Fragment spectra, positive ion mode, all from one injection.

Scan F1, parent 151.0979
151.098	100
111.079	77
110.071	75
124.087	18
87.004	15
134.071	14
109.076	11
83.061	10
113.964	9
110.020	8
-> Ion formula C7H11N4+; adduct and structure open. Confidence 0.99. Eluted at 779 s.
Peaks:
  151.098 precursor
  134.071 C7H8N3+
  124.087 C6H10N3+
  110.071 C5H8N3+
  109.076 C6H9N2+
  83.061 C4H7N2+

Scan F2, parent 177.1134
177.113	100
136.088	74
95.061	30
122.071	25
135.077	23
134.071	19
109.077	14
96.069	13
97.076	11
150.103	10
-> Ion formula C9H13N4+; adduct and structure open. Confidence 1.00. Eluted at 778 s.
Peaks:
  177.113 precursor
  150.103 C8H12N3+
  136.088 C7H10N3+
  134.071 C7H8N3+
  122.071 C6H8N3+
  109.077 C6H9N2+
  97.076 C5H9N2+
  95.061 C5H7N2+

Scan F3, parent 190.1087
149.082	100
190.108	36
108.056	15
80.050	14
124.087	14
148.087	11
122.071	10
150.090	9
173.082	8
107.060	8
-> Ion formula C9H12N5+; adduct and structure open. Confidence 0.99. Eluted at 780 s.
Peaks:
  190.108 precursor
  173.082 C9H9N4+
  149.082 C7H9N4+
  148.087 C8H10N3+
  124.087 C6H10N3+
  122.071 C6H8N3+
  108.056 C5H6N3+
  107.060 C6H7N2+
  80.050 C5H6N+

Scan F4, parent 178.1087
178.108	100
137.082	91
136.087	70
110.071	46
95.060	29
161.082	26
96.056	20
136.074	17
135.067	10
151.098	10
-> Ion formula C8H12N5+; adduct and structure open. Confidence 1.00. Eluted at 773 s.
Peaks:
  178.108 precursor
  161.082 C8H9N4+
  151.098 C7H11N4+
  137.082 C6H9N4+
  136.087 C7H10N3+
  136.074 C6H8N4+•
  135.067 C6H7N4+
  110.071 C5H8N3+
  96.056 C4H6N3+
  95.060 C5H7N2+

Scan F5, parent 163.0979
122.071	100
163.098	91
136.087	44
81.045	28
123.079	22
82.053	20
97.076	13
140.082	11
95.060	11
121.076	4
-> Ion formula C8H11N4+; adduct and structure open. Confidence 1.00. Eluted at 783 s.
Peaks:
  163.098 precursor
  136.087 C7H10N3+
  123.079 C6H9N3+•
  122.071 C6H8N3+
  121.076 C7H9N2+
  97.076 C5H9N2+
  95.060 C5H7N2+
  81.045 C4H5N2+

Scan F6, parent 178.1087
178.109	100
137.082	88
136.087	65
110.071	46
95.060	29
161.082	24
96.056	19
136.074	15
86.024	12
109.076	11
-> Ion formula C8H12N5+; adduct and structure open. Confidence 1.00. Eluted at 780 s.
Peaks:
  178.109 precursor
  161.082 C8H9N4+
  137.082 C6H9N4+
  136.087 C7H10N3+
  136.074 C6H8N4+•
  110.071 C5H8N3+
  109.076 C6H9N2+
  96.056 C4H6N3+
  95.060 C5H7N2+

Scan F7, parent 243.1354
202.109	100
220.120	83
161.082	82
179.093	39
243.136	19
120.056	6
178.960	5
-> Ion formula C12H15N6+; adduct and structure open. Another ion of the same compound would help confirm this. Confidence 0.97. Eluted at 777 s.
Peaks:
  243.136 precursor
  202.109 C10H12N5+
  161.082 C8H9N4+
  120.056 C6H6N3+

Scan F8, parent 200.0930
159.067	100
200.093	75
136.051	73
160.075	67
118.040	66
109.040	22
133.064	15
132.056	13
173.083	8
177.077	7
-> Ion formula C10H10N5+; adduct and structure open. Confidence 0.93. Eluted at 779 s.
Peaks:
  200.093 precursor
  173.083 C9H9N4+
  160.075 C8H8N4+•
  159.067 C8H7N4+
  133.064 C7H7N3+•
  132.056 C7H6N3+
  118.040 C6H4N3+

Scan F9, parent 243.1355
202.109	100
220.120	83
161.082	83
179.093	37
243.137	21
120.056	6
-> Ion formula C12H15N6+; adduct and structure open. Another ion of the same compound would help confirm this. Confidence 0.97. Eluted at 782 s.
Peaks:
  243.137 precursor
  202.109 C10H12N5+
  161.082 C8H9N4+
  120.056 C6H6N3+

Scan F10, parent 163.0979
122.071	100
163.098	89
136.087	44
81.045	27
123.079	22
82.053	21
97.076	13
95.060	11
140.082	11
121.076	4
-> Ion formula C8H11N4+; adduct and structure open. Confidence 1.00. Eluted at 777 s.
Peaks:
  163.098 precursor
  136.087 C7H10N3+
  123.079 C6H9N3+•
  122.071 C6H8N3+
  97.076 C5H9N2+
  95.060 C5H7N2+
  81.045 C4H5N2+

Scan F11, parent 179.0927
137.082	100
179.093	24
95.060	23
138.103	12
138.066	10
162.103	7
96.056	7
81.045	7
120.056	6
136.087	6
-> Ion formula C8H11N4O+; adduct and structure open. Confidence 0.96. Eluted at 776 s.
Peaks:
  179.093 precursor
  138.066 C6H8N3O+
  137.082 C6H9N4+
  136.087 C7H10N3+
  120.056 C6H6N3+
  96.056 C4H6N3+
  95.060 C5H7N2+
  81.045 C4H5N2+

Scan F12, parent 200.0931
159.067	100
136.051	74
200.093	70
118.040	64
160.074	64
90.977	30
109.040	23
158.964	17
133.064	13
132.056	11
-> Ion formula C10H10N5+; adduct and structure open. Confidence 0.93. Eluted at 784 s.
Peaks:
  200.093 precursor
  160.074 C8H8N4+•
  159.067 C8H7N4+
  133.064 C7H7N3+•
  132.056 C7H6N3+
  118.040 C6H4N3+

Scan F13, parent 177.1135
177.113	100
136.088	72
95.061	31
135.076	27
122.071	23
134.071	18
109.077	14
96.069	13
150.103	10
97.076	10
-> Ion formula C9H13N4+; adduct and structure open. Confidence 1.00. Eluted at 783 s.
Peaks:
  177.113 precursor
  150.103 C8H12N3+
  136.088 C7H10N3+
  134.071 C7H8N3+
  122.071 C6H8N3+
  109.077 C6H9N2+
  97.076 C5H9N2+
  95.061 C5H7N2+

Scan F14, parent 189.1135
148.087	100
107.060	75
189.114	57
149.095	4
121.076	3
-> Ion formula C10H13N4+; adduct and structure open. Confidence 0.99. Eluted at 780 s.
Peaks:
  189.114 precursor
  148.087 C8H10N3+
  107.060 C6H7N2+

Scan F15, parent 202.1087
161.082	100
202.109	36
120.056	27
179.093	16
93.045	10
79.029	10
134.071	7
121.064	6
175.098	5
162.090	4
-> Ion formula C10H12N5+; adduct and structure open. Confidence 0.99. Eluted at 776 s.
Peaks:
  202.109 precursor
  175.098 C9H11N4+
  161.082 C8H9N4+
  134.071 C7H8N3+
  120.056 C6H6N3+
  93.045 C5H5N2+
  79.029 C4H3N2+

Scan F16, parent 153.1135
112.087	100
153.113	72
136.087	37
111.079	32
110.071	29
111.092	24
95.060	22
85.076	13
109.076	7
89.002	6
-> Ion formula C7H13N4+; adduct and structure open. Confidence 1.00. Eluted at 779 s.
Peaks:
  153.113 precursor
  136.087 C7H10N3+
  112.087 C5H10N3+
  111.092 C6H11N2+
  110.071 C5H8N3+
  109.076 C6H9N2+
  95.060 C5H7N2+
  85.076 C4H9N2+

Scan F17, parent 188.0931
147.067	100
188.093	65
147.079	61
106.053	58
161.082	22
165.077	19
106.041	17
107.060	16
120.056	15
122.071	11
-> Ion formula C9H10N5+; adduct and structure open. Confidence 0.98. Eluted at 777 s.
Peaks:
  188.093 precursor
  161.082 C8H9N4+
  147.079 C8H9N3+•
  147.067 C7H7N4+
  122.071 C6H8N3+
  120.056 C6H6N3+
  107.060 C6H7N2+
  106.053 C6H6N2+•
  106.041 C5H4N3+

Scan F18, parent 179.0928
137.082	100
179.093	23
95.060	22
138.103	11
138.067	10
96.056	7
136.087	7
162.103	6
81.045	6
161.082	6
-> Ion formula C8H11N4O+; adduct and structure open. Confidence 0.96. Eluted at 782 s.
Peaks:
  179.093 precursor
  161.082 C8H9N4+
  138.067 C6H8N3O+
  137.082 C6H9N4+
  136.087 C7H10N3+
  96.056 C4H6N3+
  95.060 C5H7N2+
  81.045 C4H5N2+

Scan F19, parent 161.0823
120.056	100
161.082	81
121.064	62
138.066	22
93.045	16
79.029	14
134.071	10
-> Ion formula C8H9N4+; adduct and structure open. Confidence 1.00. Eluted at 776 s.
Peaks:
  161.082 precursor
  134.071 C7H8N3+
  121.064 C6H7N3+•
  120.056 C6H6N3+
  93.045 C5H5N2+
  79.029 C4H3N2+

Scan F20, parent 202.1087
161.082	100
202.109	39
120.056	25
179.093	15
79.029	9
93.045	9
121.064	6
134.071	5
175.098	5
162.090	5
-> Ion formula C10H12N5+; adduct and structure open. Confidence 0.99. Eluted at 781 s.
Peaks:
  202.109 precursor
  175.098 C9H11N4+
  161.082 C8H9N4+
  134.071 C7H8N3+
  120.056 C6H6N3+
  93.045 C5H5N2+
  79.029 C4H3N2+

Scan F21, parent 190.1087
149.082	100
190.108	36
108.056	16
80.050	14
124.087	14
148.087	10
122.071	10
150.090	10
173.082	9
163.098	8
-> Ion formula C9H12N5+; adduct and structure open. Confidence 0.99. Eluted at 774 s.
Peaks:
  190.108 precursor
  173.082 C9H9N4+
  163.098 C8H11N4+
  149.082 C7H9N4+
  148.087 C8H10N3+
  124.087 C6H10N3+
  122.071 C6H8N3+
  108.056 C5H6N3+
  80.050 C5H6N+

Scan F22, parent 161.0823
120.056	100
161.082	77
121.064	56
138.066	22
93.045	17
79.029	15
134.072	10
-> Ion formula C8H9N4+; adduct and structure open. Confidence 1.00. Eluted at 781 s.
Peaks:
  161.082 precursor
  134.072 C7H8N3+
  121.064 C6H7N3+•
  120.056 C6H6N3+
  93.045 C5H5N2+
  79.029 C4H3N2+

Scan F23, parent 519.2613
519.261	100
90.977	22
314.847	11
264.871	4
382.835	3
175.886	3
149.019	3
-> Unknown. Eluted at 785 s.

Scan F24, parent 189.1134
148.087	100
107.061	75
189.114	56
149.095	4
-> Ion formula C10H13N4+; adduct and structure open. Confidence 0.99. Eluted at 774 s.
Peaks:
  189.114 precursor
  148.087 C8H10N3+
  107.061 C6H7N2+

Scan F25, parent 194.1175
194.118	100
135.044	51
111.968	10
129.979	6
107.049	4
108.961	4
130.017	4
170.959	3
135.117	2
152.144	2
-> Ion formula C11H16NO2+; adduct and structure open. Confidence 1.00. Eluted at 787 s.
Structure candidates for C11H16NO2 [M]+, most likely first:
  (4-carboxyphenyl)methyl-trimethylazanium, C[N+](C)(C)Cc1ccc(C(=O)O)cc1: 0.20
  something else: 0.80
Peaks:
  194.118 precursor
  135.117 C10H15+
  135.044 C8H7O2+
  107.049 C7H7O+

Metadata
Mass spectrometer: Q Exactive
Run type: blank
Data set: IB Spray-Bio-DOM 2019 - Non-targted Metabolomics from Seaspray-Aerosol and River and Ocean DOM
